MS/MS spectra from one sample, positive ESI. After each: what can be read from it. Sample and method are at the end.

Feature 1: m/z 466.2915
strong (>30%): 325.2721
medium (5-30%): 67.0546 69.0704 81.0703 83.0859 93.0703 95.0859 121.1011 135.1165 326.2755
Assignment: lysophosphatidylethanolamine; LPE 17:1; C22H44NO7P; [M+H]+. Retention time: 9.1 min.
Annotated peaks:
- 67.0546 = C5H7+
- 69.0704 = C5H9+
- 81.0703 = C6H9+
- 83.0859 = C6H11+
- 93.0703 = C7H9+
- 95.0859 = C7H11+
- 121.1011 = C9H13+
- 135.1165 = C10H15+
- 325.2721 = C20H37O3+

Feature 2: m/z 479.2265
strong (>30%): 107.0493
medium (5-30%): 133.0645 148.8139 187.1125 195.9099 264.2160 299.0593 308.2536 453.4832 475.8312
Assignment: The ion is C25H35O9+. Retention time: 7.8 min.
Annotated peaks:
- 107.0493 = C7H7O+
- 133.0645 = C9H9O+
- 187.1125 = C13H15O+
Structure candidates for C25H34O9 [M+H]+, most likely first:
- 0.34 OCC1OC(OC(CCc2ccc(O)cc2)CC(O)CCc2ccc(O)cc2)C(O)C(O)C1O
- 0.19 OCC1OC(OC(CCCCc2ccc(O)c(O)c2)CCc2ccc(O)cc2)C(O)C(O)C1O
- 0.47 not listed

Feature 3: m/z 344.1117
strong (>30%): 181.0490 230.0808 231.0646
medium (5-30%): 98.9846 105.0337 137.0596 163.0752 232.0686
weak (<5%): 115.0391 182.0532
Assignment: C18H18NO6+; most likely C18H17NO6 as [M+H]+. No structure assigned. Class: Pyrans. Retention time: 8.0 min.
Annotated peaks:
- 105.0337 = C7H5O+
- 137.0596 = C8H9O2+
- 163.0752 = C10H11O2+
- 181.0490 = C9H9O4+
- 230.0808 = C13H12NO3+
- 231.0646 = C13H11O4+
Structure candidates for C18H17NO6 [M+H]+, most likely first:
- 0.52 Pestalamide A, CC(CC(=O)NC(=O)c1coc(Cc2ccccc2)cc1=O)C(=O)O
- 0.03 CC(CC(=O)O)C(=O)NC(=O)c1coc(Cc2ccccc2)cc1=O (in silico)
- 0.45 not listed

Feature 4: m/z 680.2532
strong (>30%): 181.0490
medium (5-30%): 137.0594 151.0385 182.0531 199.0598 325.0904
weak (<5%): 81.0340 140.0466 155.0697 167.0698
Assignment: C32H42NO15+; most likely C32H38O15 as [M+NH4]+. No structure assigned. Retention time: 7.6 min.
Annotated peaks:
- 137.0594 = C8H9O2+
- 151.0385 = C8H7O3+
- 155.0697 = C8H11O3+
- 167.0698 = C9H11O3+
- 181.0490 = C9H9O4+
- 199.0598 = C9H11O5+
- 325.0904 = C15H17O8+

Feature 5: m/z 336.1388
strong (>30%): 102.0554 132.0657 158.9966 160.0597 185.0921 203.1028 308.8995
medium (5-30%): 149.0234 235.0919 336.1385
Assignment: The ion is C12H22N3O8+. Class: Carboxylic acids and derivatives. Retention time: 1.8 min.
Annotated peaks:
- 102.0554 = C4H8NO2+
- 132.0657 = C5H10NO3+
- 149.0234 = C8H5O3+
- 160.0597 = C6H10NO4+
- 185.0921 = C8H13N2O3+
- 203.1028 = C8H15N2O4+
- 235.0919 = C8H15N2O6+
- 336.1385 = C12H22N3O8+ precursor

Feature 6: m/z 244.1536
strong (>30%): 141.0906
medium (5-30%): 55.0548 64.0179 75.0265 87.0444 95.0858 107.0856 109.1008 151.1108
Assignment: The ion is C12H22NO4+. Class: Carboxylic acids and derivatives. Retention time: 4.1 min.
Annotated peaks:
- 55.0548 = C4H7+
- 87.0444 = C4H7O2+
- 95.0858 = C7H11+
- 107.0856 = C8H11+
- 109.1008 = C8H13+
- 141.0906 = C8H13O2+
- 151.1108 = C10H15O+

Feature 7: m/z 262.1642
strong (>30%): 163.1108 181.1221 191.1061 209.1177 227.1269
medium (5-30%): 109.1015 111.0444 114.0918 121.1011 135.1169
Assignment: The ion is C12H24NO5+. Retention time: 8.1 min.
Annotated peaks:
- 109.1015 = C8H13+
- 111.0444 = C6H7O2+
- 121.1011 = C9H13+
- 135.1169 = C10H15+
- 163.1108 = C11H15O+
- 181.1221 = C11H17O2+
- 191.1061 = C12H15O2+
- 209.1177 = C12H17O3+
- 227.1269 = C12H19O4+

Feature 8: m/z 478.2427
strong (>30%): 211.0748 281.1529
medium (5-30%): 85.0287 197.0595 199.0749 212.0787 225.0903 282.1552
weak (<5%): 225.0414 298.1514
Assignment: C25H36NO8+; most likely C25H32O8 as [M+NH4]+. No structure assigned. Retention time: 8.1 min.
Annotated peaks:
- 85.0287 = C4H5O2+
- 197.0595 = C13H9O2+
- 199.0749 = C13H11O2+
- 211.0748 = C14H11O2+
- 225.0903 = C15H13O2+
- 281.1529 = C19H21O2+

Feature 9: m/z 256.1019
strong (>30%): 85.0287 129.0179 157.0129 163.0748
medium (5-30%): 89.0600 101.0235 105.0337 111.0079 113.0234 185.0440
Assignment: C8H18NO8+; most likely C8H14O8 as [M+NH4]+. No structure assigned. Retention time: 2.1 min.
Annotated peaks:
- 85.0287 = C4H5O2+
- 89.0600 = C4H9O2+
- 101.0235 = C4H5O3+
- 105.0337 = C7H5O+
- 111.0079 = C5H3O3+
- 113.0234 = C5H5O3+
- 129.0179 = C5H5O4+
- 157.0129 = C6H5O5+
- 185.0440 = C8H9O5+

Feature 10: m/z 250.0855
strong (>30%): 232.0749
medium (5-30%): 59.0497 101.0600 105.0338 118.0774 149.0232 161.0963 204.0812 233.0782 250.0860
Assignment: C16H12NO2+; most likely C16H11NO2 as [M+H]+. No structure assigned. Retention time: 10.9 min.
Annotated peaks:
- 105.0338 = C7H5O+
- 204.0812 = C15H10N+
- 232.0749 = C16H10NO+
- 250.0860 = C16H12NO2+ precursor

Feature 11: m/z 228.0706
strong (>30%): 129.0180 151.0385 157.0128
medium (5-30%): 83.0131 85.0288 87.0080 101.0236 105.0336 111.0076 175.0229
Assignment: C6H14NO8+; most likely C6H10O8 as [M+NH4]+. No structure assigned. Retention time: 1.9 min.
Annotated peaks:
- 83.0131 = C4H3O2+
- 85.0288 = C4H5O2+
- 87.0080 = C3H3O3+
- 101.0236 = C4H5O3+
- 111.0076 = C5H3O3+
- 129.0180 = C5H5O4+
- 157.0128 = C6H5O5+
- 175.0229 = C6H7O6+

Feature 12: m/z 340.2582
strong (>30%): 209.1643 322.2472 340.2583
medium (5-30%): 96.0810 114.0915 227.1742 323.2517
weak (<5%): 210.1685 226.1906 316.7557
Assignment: The ion is C18H34N3O3+. Retention time: 7.3 min.
Annotated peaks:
- 96.0810 = C6H10N+
- 114.0915 = C6H12NO+
- 209.1643 = C12H21N2O+
- 227.1742 = C12H23N2O2+
- 322.2472 = C18H32N3O2+
- 340.2583 = C18H34N3O3+ precursor

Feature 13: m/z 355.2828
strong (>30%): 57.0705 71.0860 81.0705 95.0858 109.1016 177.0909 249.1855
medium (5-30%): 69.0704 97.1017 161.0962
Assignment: The ion is C21H39O4+. Retention time: 10.0 min.
Annotated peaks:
- 57.0705 = C4H9+
- 69.0704 = C5H9+
- 71.0860 = C5H11+
- 81.0705 = C6H9+
- 95.0858 = C7H11+
- 97.1017 = C7H13+
- 109.1016 = C8H13+
- 161.0962 = C11H13O+
- 177.0909 = C11H13O2+

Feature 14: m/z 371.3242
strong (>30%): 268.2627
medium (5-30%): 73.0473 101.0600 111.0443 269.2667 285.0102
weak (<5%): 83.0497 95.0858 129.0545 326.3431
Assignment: The ion is C21H43N2O3+. Retention time: 8.7 min.
Annotated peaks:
- 101.0600 = C5H9O2+
- 111.0443 = C6H7O2+
- 268.2627 = C17H34NO+

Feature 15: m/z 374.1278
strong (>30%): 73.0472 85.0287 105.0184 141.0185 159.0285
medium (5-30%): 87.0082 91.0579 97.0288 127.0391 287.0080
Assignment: C12H24NO12+; most likely C12H20O12 as [M+NH4]+. No structure assigned. Retention time: 2.0 min.
Annotated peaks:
- 85.0287 = C4H5O2+
- 87.0082 = C3H3O3+
- 97.0288 = C5H5O2+
- 105.0184 = C3H5O4+
- 127.0391 = C6H7O3+
- 141.0185 = C6H5O4+
- 159.0285 = C6H7O5+

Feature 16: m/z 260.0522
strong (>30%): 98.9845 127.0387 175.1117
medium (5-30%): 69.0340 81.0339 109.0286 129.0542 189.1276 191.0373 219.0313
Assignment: The ion is C6H15NO8P+. Retention time: 2.4 min.
Annotated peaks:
- 69.0340 = C4H5O+
- 81.0339 = C5H5O+
- 98.9845 = H4O4P+
- 109.0286 = C6H5O2+
- 127.0387 = C6H7O3+
- 129.0542 = C6H9O3+

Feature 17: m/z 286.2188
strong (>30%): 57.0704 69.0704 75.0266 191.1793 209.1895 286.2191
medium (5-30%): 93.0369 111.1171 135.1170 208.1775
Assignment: Level 4: C16H32NOS+. Retention time: 9.8 min.
Annotated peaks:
- 57.0704 = C4H9+
- 69.0704 = C5H9+
- 75.0266 = C3H7S+
- 93.0369 = C3H9OS+
- 111.1171 = C8H15+
- 135.1170 = C10H15+
- 191.1793 = C14H23+
- 209.1895 = C14H25O+
- 286.2191 = C16H32NOS+ precursor

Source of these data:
Organisms in the study include: Bacteria, Fungi
Acquired on: Q Exactive Plus
Sample metadata: setting: high humidity chamber (94% relative humidity); material: building material coupon swab
Study: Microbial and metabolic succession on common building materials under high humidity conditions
